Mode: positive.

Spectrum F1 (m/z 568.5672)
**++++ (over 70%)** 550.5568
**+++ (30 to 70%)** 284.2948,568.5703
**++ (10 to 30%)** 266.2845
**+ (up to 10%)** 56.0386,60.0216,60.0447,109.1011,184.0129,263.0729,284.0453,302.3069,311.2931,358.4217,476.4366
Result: Cer 36:0;O2, C36H73NO3, [M+H]+ (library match). Sum composition; the individual chains are not resolved. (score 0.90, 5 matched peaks).
Fragment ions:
  60.0447 = C2H6NO+
  109.1011 = C8H13+
  266.2845 = C18H36N+
  284.2948 = C18H38NO+
  302.3069 = C18H40NO2+
  550.5568 = C36H72NO2+ loss of H2O
  568.5703 = precursor

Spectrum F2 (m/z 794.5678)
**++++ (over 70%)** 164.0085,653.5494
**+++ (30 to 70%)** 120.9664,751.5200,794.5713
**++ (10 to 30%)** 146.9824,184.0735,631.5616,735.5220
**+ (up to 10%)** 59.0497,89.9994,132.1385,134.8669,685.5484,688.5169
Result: Composition C43H82NNaO8P+; not identified further. Likely class: Glycerophospholipids. This ion alone may not settle the call. Confidence 0.98.
Fragment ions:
  59.0497 = C3H7O+
  132.1385 = C7H18NO+
  146.9824 = C2H5NaO4P+
  164.0085 = C2H8NNaO4P+
  631.5616 = C39H76NaO4+ loss of C4H6NO4P
  794.5713 = precursor

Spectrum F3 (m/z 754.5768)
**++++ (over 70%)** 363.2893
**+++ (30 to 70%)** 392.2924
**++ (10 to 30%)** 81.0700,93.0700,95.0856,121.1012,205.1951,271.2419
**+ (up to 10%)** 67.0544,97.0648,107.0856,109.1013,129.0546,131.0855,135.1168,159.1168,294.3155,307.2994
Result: Composition C43H81NO7P+; not identified further. Confidence 1.00.
Fragment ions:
  67.0544 = C5H7+
  81.0700 = C6H9+
  93.0700 = C7H9+
  95.0856 = C7H11+
  97.0648 = C6H9O+
  107.0856 = C8H11+
  109.1013 = C8H13+
  121.1012 = C9H13+
  129.0546 = C6H9O3+
  131.0855 = C10H11+
  135.1168 = C10H15+
  159.1168 = C12H15+
  205.1951 = C15H25+
  271.2419 = C20H31+
  294.3155 = C20H40N+
  307.2994 = C21H39O+
  363.2893 = C23H39O3+
  392.2924 = C20H43NO4P+

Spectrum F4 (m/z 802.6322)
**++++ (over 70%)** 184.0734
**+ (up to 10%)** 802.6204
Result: [M+H]+ of PC 37:1, C45H88NO8P. Confidence 1.00.
Fragment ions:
  184.0734 = C5H15NO4P+

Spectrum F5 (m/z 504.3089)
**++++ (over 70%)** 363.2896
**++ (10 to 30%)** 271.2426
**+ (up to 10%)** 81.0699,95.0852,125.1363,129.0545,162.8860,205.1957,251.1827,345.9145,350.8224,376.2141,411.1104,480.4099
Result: lysophosphatidylethanolamine; LPE 20:3; C25H46NO7P; [M+H]+.
Fragment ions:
  95.0852 = C7H11+
  129.0545 = C6H9O3+
  205.1957 = C15H25+
  271.2426 = C20H31+
  363.2896 = C23H39O3+ loss of C2H8NO4P

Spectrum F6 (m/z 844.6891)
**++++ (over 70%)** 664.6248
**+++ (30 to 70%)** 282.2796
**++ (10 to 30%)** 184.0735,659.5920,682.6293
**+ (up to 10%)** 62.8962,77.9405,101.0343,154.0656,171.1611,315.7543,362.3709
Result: [M+H]+ of HexCer 42:1;O4, C48H93NO10. Confidence 0.97.
Fragment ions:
  154.0656 = C11H8N+
  184.0735 = C9H12O4+•
  282.2796 = C18H36NO+
  664.6248 = C42H82NO4+ loss of C6H12O6
  682.6293 = C46H82O3+•

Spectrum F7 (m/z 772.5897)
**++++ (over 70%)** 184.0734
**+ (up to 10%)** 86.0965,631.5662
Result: Composition C43H83NO8P+; not identified further. Confidence 1.00.
Fragment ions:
  184.0734 = C5H15NO4P+
  631.5662 = C41H75O4+ loss of C2H8NO4P

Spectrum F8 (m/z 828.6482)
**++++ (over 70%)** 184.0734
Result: Likely formula C47H90NO8P ([M+H]+, ion C47H91NO8P+). Confidence 0.91.
Fragment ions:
  184.0734 = C5H15NO4P+

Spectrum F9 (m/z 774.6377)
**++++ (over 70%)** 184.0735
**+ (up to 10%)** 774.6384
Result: [M+H]+ of PC O-36:1, C44H88NO7P. Confidence 0.99.
Fragment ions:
  184.0735 = C5H15NO4P+
  774.6384 = precursor

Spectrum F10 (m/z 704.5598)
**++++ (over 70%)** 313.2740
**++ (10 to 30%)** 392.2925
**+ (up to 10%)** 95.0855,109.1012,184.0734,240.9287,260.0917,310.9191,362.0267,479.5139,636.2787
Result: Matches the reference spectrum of PE O-34:1: C39H78NO7P, ion [M+H]+. Sum composition; the individual chains are not resolved. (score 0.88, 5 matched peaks).
Fragment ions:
  95.0855 = C7H11+
  109.1012 = C8H13+
  184.0734 = C5H15NO4P+
  313.2740 = C19H37O3+
  392.2925 = C20H43NO4P+

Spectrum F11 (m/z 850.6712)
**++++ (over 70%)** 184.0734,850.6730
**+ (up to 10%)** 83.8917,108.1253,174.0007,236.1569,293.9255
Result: Level 3: PC O-42:5 | C50H92NO7P | [M+H]+.
Fragment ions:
  184.0734 = C5H15NO4P+
  850.6730 = precursor

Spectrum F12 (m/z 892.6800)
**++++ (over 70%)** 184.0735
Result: phosphatidylcholine; PC 44:5; C52H94NO8P; [M+H]+.
Fragment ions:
  184.0735 = C5H15NO4P+

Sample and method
Sample origin: Homo sapiens
Mass spectrometer: Thermo Q Exactive Orbitrap
Study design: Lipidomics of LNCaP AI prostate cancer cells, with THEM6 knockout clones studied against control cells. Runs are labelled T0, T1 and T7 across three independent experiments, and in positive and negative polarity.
Run details: extract: butanol-methanol (1:1); method: positive polarity, reversed-phase C18; material: LNCaP AI cells; strain: LNCaP AI; chromatography: Reversed phase; Acquity CSH C18 (100 x 2.1mm, 1.7um)
Project: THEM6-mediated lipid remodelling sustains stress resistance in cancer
